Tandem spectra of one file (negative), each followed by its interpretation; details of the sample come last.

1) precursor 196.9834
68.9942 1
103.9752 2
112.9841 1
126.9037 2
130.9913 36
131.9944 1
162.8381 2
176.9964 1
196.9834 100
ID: Not annotated. Elutes at 14.4 min. CE 30.

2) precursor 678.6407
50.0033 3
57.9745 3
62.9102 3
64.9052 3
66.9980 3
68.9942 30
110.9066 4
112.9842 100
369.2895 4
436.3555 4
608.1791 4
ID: No confident match or formula. Elutes at 15.0 min. CE 30.

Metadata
Source: Homo sapiens
Instrument: Thermo LTQ XL
Study design: Lipidomic profiling of lung tissue from non-small cell lung cancer patients (adenocarcinoma and squamous cell carcinoma) to find discriminant lipids. Tumor tissue was compared with paired adjacent and distant normal tissue, with discovery and validation sets.
Run details: material: lung tissue; method: reversed phase C18 UPLC, LTQ XL; chromatography: Reversed phase; ACQUITY UPLC BEH C18 (50 x 2.1mm,1.7um)
Project: Tissue Lipidomic Profiling for Detection of Non-Small Cell Lung Cancer
